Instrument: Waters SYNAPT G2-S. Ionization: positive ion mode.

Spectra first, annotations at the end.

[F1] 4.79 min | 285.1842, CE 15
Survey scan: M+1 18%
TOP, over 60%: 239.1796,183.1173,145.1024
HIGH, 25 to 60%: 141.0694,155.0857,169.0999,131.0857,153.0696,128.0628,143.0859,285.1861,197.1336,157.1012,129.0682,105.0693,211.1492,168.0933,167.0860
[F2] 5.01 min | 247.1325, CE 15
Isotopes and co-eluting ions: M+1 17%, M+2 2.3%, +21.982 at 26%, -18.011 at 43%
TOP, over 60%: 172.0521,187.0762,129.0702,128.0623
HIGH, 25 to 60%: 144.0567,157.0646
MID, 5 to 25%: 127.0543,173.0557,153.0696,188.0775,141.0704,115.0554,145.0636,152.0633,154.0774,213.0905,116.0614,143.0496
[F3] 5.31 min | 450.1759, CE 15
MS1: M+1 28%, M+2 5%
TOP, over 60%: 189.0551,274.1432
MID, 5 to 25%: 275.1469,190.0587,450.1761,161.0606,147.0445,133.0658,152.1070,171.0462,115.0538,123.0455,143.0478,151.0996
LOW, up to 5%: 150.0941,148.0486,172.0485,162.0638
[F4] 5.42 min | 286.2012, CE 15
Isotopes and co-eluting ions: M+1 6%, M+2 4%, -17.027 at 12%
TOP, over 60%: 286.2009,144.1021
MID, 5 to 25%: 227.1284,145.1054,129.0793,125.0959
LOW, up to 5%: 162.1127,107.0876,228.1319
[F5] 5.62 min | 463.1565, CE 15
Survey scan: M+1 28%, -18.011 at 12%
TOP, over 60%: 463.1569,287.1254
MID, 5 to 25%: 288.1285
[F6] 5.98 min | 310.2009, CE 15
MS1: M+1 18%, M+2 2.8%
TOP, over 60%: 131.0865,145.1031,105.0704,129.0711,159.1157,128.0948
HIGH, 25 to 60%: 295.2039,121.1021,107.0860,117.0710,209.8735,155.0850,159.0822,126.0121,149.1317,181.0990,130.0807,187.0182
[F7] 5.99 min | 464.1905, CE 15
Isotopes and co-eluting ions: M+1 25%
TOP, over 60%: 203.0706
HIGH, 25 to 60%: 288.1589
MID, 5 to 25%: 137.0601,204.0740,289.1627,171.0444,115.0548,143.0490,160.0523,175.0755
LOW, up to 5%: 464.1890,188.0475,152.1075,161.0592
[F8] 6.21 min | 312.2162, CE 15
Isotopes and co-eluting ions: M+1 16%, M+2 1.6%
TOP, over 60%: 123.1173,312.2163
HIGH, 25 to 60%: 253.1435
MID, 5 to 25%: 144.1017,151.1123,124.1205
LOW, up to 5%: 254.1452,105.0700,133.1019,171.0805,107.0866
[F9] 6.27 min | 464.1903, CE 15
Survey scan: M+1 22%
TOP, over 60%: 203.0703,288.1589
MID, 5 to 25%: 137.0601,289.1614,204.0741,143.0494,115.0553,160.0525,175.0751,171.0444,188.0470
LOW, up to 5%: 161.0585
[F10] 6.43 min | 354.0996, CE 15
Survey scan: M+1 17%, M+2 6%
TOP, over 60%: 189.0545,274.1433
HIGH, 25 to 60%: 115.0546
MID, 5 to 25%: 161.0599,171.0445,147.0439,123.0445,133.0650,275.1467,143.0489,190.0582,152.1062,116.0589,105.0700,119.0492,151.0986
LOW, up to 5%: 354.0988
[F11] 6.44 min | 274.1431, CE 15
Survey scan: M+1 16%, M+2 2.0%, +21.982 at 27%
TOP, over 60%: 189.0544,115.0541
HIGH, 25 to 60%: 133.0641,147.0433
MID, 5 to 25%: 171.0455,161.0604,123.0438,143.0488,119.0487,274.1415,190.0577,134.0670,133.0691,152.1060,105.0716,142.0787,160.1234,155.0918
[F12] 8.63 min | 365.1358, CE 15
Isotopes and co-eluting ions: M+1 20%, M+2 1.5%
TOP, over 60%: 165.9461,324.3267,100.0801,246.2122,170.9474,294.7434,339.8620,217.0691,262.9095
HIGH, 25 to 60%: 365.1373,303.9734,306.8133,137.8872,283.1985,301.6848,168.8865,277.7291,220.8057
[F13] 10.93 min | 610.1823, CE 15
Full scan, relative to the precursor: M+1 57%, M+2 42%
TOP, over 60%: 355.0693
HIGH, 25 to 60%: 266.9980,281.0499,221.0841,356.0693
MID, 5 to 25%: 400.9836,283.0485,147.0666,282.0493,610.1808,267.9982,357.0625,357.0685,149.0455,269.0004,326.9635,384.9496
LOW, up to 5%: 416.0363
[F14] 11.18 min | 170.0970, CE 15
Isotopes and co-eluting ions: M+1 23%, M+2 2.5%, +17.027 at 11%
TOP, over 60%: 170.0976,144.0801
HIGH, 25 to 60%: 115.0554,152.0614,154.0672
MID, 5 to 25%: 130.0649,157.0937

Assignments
F1 (285.1842): Ion formula C19H25O2+; adduct and structure open. (p = 1.00).
Peak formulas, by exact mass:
- m/z 285.1861 C19H25O2+ (precursor)
- m/z 239.1796 C18H23+ (CH2O2 lost)
- m/z 211.1492 C16H19+ (C3H6O2 lost)
- m/z 197.1336 C15H17+ (C4H8O2 lost)
- m/z 183.1173 C14H15+
- m/z 169.0999 C13H13+
- m/z 167.0860 C13H11+
- m/z 157.1012 C12H13+
- m/z 155.0857 C12H11+
- m/z 153.0696 C12H9+
- m/z 145.1024 C11H13+
- m/z 143.0859 C11H11+
- m/z 141.0694 C11H9+
- m/z 131.0857 C10H11+
- m/z 105.0693 C8H9+
F2 (247.1325): Ion formula C15H19O3+; adduct and structure open. (p = 0.99).
Peak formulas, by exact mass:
- m/z 213.0905 C14H13O2+ (CH6O lost)
- m/z 187.0762 C12H11O2+ (C3H8O lost)
- m/z 157.0646 C11H9O+ (C4H10O2 lost)
- m/z 153.0696 C12H9+ (C3H10O3 lost)
- m/z 145.0636 C10H9O+
- m/z 143.0496 C10H7O+
- m/z 141.0704 C11H9+
- m/z 129.0702 C10H9+
- m/z 127.0543 C10H7+
- m/z 115.0554 C9H7+
F3 (450.1759): C22H28NO9+; most likely C22H27NO9 as [M+H]+. No structure assigned.
Peak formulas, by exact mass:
- m/z 450.1761 C22H28NO9+ (precursor)
- m/z 274.1432 C16H20NO3+
- m/z 189.0551 C11H9O3+
- m/z 161.0606 C10H9O2+
- m/z 152.1070 C9H14NO+
- m/z 147.0445 C9H7O2+
- m/z 133.0658 C9H9O+
- m/z 123.0455 C7H7O2+
- m/z 115.0538 C9H7+
Candidates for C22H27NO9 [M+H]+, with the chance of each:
- O=C(O)C1OC(Oc2cc(C=CC=CC(=O)N3CCCCC3)ccc2O)C(O)C(O)C1O 0.17
- O=C(O)C1OC(Oc2ccc(C=CC=CC(=O)N3CCCCC3)cc2O)C(O)C(O)C1O (in silico) 0.06
- something else 0.77
F4 (286.2012): Ion formula C15H28NO4+; adduct and structure open. Class: Fatty Acyls.
Peak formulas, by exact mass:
- m/z 286.2009 C15H28NO4+ (precursor)
- m/z 227.1284 C12H19O4+ (C3H9N lost)
- m/z 162.1127 C7H16NO3+
- m/z 144.1021 C7H14NO2+
- m/z 125.0959 C8H13O+
F5 (463.1565): C21H28NaO10+; most likely C21H28O10 as [M+Na]+. No structure assigned. (p = 0.96).
Peak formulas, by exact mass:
- m/z 463.1569 C21H28NaO10+ (precursor)
- m/z 287.1254 C15H20NaO4+
Candidates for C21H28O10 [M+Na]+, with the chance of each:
- gamma-CEHC glucuronide, Cc1c(OC2OC(C(=O)O)C(O)C(O)C2O)cc2c(c1C)OC(C)(CCC(=O)O)CC2 0.44
- something else 0.56
F6 (310.2009): Ion formula C17H28NO4+; adduct and structure open. (p = 0.91).
Peak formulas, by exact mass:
- m/z 159.1157 C12H15+
- m/z 155.0850 C12H11+
- m/z 149.1317 C11H17+
- m/z 131.0865 C10H11+
- m/z 129.0711 C10H9+
- m/z 121.1021 C9H13+
- m/z 117.0710 C9H9+
- m/z 107.0860 C8H11+
- m/z 105.0704 C8H9+
F7 (464.1905): C23H30NO9+; most likely C23H29NO9 as [M+H]+. No structure assigned. Class: Organooxygen compounds. (p = 0.95).
Peak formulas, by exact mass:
- m/z 464.1890 C23H30NO9+ (precursor)
- m/z 288.1589 C17H22NO3+
- m/z 203.0706 C12H11O3+
- m/z 175.0755 C11H11O2+
- m/z 171.0444 C11H7O2+
- m/z 143.0490 C10H7O+
- m/z 137.0601 C8H9O2+
- m/z 115.0548 C9H7+
Candidates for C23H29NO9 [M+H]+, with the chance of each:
- COc1cc(C=CC=CC(=O)N2CCCCC2)ccc1OC1OC(C(=O)O)C(O)C(O)C1O (in silico) 0.21
- COc1ccc(C=CC=CC(=O)N2CCCCC2)cc1OC1OC(C(=O)O)C(O)C(O)C1O (in silico) 0.03
- something else 0.76
F8 (312.2162): Ion formula C17H30NO4+; adduct and structure open.
Peak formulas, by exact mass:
- m/z 312.2163 C17H30NO4+ (precursor)
- m/z 253.1435 C14H21O4+ (C3H9N lost)
- m/z 151.1123 C10H15O+
- m/z 144.1017 C7H14NO2+
- m/z 133.1019 C10H13+
- m/z 123.1173 C9H15+
- m/z 105.0700 C8H9+
Candidates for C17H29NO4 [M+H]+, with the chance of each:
- CC(C)=CCCC(C)=CC(=O)OC(CC(=O)[O-])C[N+](C)(C)C 0.23
- something else 0.77
F9 (464.1903): C23H30NO9+; most likely C23H29NO9 as [M+H]+. No structure assigned. Class: Organooxygen compounds.
Peak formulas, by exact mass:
- m/z 288.1589 C17H22NO3+
- m/z 203.0703 C12H11O3+
- m/z 175.0751 C11H11O2+
- m/z 171.0444 C11H7O2+
- m/z 161.0585 C10H9O2+
- m/z 143.0494 C10H7O+
- m/z 137.0601 C8H9O2+
- m/z 115.0553 C9H7+
Candidates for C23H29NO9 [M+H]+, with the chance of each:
- COc1cc(C=CC=CC(=O)N2CCCCC2)ccc1OC1OC(C(=O)O)C(O)C(O)C1O (in silico) 0.21
- COc1ccc(C=CC=CC(=O)N2CCCCC2)cc1OC1OC(C(=O)O)C(O)C(O)C1O (in silico) 0.03
- something else 0.76
F10 (354.0996): C16H20NO6S+; most likely C16H19NO6S as [M+H]+. No structure assigned.
Peak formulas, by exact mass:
- m/z 354.0988 C16H20NO6S+ (precursor)
- m/z 274.1433 C16H20NO3+ (SO3 lost)
- m/z 189.0545 C11H9O3+
- m/z 171.0445 C11H7O2+
- m/z 161.0599 C10H9O2+
- m/z 152.1062 C9H14NO+
- m/z 147.0439 C9H7O2+
- m/z 143.0489 C10H7O+
- m/z 133.0650 C9H9O+
- m/z 123.0445 C7H7O2+
- m/z 119.0492 C8H7O+
- m/z 115.0546 C9H7+
- m/z 105.0700 C8H9+
Candidates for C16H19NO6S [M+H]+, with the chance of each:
- O=C(C=CC=Cc1ccc(O)c(OS(=O)(=O)O)c1)N1CCCCC1 (in silico) 0.08
- O=C(C=CC=Cc1ccc(OS(=O)(=O)O)c(O)c1)N1CCCCC1 (in silico) 0.07
- something else 0.85
F11 (274.1431): Ion formula C16H20NO3+; adduct and structure open.
Peak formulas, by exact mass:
- m/z 274.1415 C16H20NO3+ (precursor)
- m/z 189.0544 C11H9O3+ (C5H11N lost)
- m/z 171.0455 C11H7O2+
- m/z 161.0604 C10H9O2+
- m/z 152.1060 C9H14NO+
- m/z 147.0433 C9H7O2+
- m/z 143.0488 C10H7O+
- m/z 133.0641 C9H9O+
- m/z 123.0438 C7H7O2+
- m/z 119.0487 C8H7O+
- m/z 115.0541 C9H7+
F12 (365.1358): Not annotated.
F13 (610.1823): Unknown.
F14 (170.0970): Ion formula C12H12N+; adduct and structure open. (p = 0.93).
Peak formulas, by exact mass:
- m/z 170.0976 C12H12N+ (precursor)
- m/z 144.0801 C10H10N+ (C2H2 lost)
- m/z 130.0649 C9H8N+ (C3H4 lost)
- m/z 115.0554 C9H7+ (C3H5N lost)
